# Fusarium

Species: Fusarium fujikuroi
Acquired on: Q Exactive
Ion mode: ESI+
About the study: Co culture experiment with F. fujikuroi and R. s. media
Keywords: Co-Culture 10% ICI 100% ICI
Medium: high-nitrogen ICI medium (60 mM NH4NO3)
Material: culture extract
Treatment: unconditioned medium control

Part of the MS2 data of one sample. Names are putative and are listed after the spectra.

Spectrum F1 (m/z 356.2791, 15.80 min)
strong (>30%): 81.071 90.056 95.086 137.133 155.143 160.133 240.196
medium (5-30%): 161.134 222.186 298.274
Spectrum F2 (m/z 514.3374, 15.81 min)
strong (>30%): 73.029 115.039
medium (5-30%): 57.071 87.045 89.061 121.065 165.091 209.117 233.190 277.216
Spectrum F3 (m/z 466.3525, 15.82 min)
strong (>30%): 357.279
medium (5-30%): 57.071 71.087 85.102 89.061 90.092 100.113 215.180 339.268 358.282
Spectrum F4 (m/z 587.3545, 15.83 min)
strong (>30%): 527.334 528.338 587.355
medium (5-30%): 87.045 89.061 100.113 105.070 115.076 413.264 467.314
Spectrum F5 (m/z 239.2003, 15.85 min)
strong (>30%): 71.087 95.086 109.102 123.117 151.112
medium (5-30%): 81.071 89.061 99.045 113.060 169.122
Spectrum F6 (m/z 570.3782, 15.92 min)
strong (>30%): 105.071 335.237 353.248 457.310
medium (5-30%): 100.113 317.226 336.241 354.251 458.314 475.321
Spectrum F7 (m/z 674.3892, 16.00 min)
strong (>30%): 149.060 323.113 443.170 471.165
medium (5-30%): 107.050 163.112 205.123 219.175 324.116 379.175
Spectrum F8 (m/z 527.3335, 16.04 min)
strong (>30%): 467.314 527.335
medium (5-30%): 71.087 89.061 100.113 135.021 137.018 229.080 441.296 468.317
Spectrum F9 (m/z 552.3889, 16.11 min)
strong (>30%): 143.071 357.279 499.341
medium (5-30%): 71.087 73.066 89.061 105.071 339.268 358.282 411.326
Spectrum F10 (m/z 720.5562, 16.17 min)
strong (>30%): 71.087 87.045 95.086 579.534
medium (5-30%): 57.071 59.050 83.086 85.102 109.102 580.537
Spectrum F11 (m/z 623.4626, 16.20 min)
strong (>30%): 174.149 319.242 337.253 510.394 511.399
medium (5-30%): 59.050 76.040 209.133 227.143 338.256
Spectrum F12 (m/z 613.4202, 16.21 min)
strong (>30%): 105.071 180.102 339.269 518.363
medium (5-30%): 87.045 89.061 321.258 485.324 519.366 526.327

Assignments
F1 (356.2791): Ion C20H38NO4+, likely [M+H]+ of C20H37NO4; structure open.
Peak assignments: 81.071: C6H9+; 90.056: C3H8NO2+; 95.086: C7H11+; 137.133: C10H17+; 155.143: C10H19O+; 160.133: C8H18NO2+ (C12H20O2 lost); 222.186: C14H24NO+ (C6H14O3 lost); 240.196: C14H26NO2+ (C6H12O2 lost); 298.274: C18H36NO2+ (C2H2O2 lost)
F2 (514.3374): Ion C27H48NO8+, likely [M+NH4]+ of C27H44O8; structure open.
Peak assignments: 73.029: C3H5O2+; 87.045: C4H7O2+; 115.039: C5H7O3+; 121.065: C8H9O+; 165.091: C10H13O2+; 209.117: C12H17O3+; 233.190: C16H25O+; 277.216: C18H29O2+
F3 (466.3525): Ion C27H48NO5+, likely [M+NH4]+ of C27H44O5; structure open. Confidence 0.93.
Peak assignments: 71.087: C5H11+; 85.102: C6H13+; 215.180: C16H23+; 339.268: C24H35O+ (C3H13NO4 lost); 357.279: C24H37O2+ (C3H11NO3 lost)
F4 (587.3545): Ion C32H52NaO8+, likely [M+Na]+ of C32H52O8; structure open. Class: Steroids and steroid derivatives.
Peak assignments: 87.045: C4H7O2+; 105.070: C8H9+; 115.076: C6H11O2+; 467.314: C28H44NaO4+ (C4H8O4 lost); 527.334: C30H48NaO6+ (C2H4O2 lost); 587.355: precursor
F5 (239.2003): Ion C15H27O2+, likely [M+H]+ of C15H26O2; structure open.
Chance of each structure for C15H26O2 [M+H]+: 3-methylbutyl (2E)-3,7-dimethylocta-2,6-dienoate, CC(C)=CCCC(C)=CC(=O)OCCC(C)C, p=0.26; 2-methylbutyl (2E)-3,7-dimethylocta-2,6-dienoate, CCC(C)COC(=O)C=C(C)CCC=C(C)C, p=0.04; not listed, p=0.70
Peak assignments: 71.087: C5H11+ (C10H16O2 lost); 81.071: C6H9+ (C9H18O2 lost); 95.086: C7H11+ (C8H16O2 lost); 99.045: C5H7O2+ (C10H20 lost); 109.102: C8H13+ (C7H14O2 lost); 113.060: C6H9O2+ (C9H18 lost); 123.117: C9H15+ (C6H12O2 lost); 151.112: C10H15O+ (C5H12O lost); 169.122: C10H17O2+ (C5H10 lost)
F6 (570.3782): Ion formula C34H52NO6+; adduct and structure open. Class: Steroids and steroid derivatives.
Peak assignments: 105.071: C8H9+; 317.226: C24H29+; 335.237: C24H31O+; 353.248: C24H33O2+; 457.310: C32H41O2+ (C2H11NO4 lost); 475.321: C32H43O3+ (C2H9NO3 lost)
F7 (674.3892): Ion C37H56NO10+, likely [M+NH4]+ of C37H52O10; structure open.
Peak assignments: 107.050: C7H7O+; 149.060: C9H9O2+; 163.112: C11H15O+; 205.123: C13H17O2+; 219.175: C15H23O+; 323.113: C16H19O7+; 379.175: C20H27O7+; 443.170: C24H27O8+
F8 (527.3335): Ion C30H48NaO6+, likely [M+Na]+ of C30H48O6; structure open.
Peak assignments: 71.087: C5H11+; 467.314: C28H44NaO4+ (C2H4O2 lost); 527.335: precursor
F9 (552.3889): Ion C31H54NO7+, likely [M+NH4]+ of C31H50O7; structure open. Class: Steroids and steroid derivatives.
Peak assignments: 71.087: C5H11+; 73.066: C4H9O+; 105.071: C8H9+; 357.279: C24H37O2+ (C7H17NO5 lost); 411.326: C28H43O2+ (C3H11NO5 lost); 499.341: C31H47O5+ (2 H2O + NH3 lost)
F10 (720.5562): PE 34:0, C39H78NO8P, [M+H]+; phosphatidylethanolamine by its class-specific fragments.
Peak assignments: 59.050: C3H7O+; 71.087: C5H11+; 83.086: C6H11+; 85.102: C6H13+; 87.045: C4H7O2+; 95.086: C7H11+; 109.102: C8H13+; 579.534: C37H71O4+ (C2H8NO4P lost)
F11 (623.4626): Ion C35H63N2O7+, likely [M+NH4]+ of C35H59NO7; structure open. Class: Steroids and steroid derivatives.
Peak assignments: 76.040: C2H6NO2+; 174.149: C9H20NO2+; 209.133: C16H17+; 227.143: C16H19O+; 319.242: C24H31+; 337.253: C24H33O+; 510.394: C33H52NO3+ (C2H11NO4 lost)
F12 (613.4202): Ion C36H57N2O6+, likely [M+NH4]+ of C36H53NO6; structure open. Class: Steroids and steroid derivatives.
Peak assignments: 87.045: C4H7O2+; 105.071: C8H9+; 180.102: C10H14NO2+; 321.258: C24H33+; 339.269: C24H35O+; 518.363: C34H48NO3+ (C2H9NO3 lost)
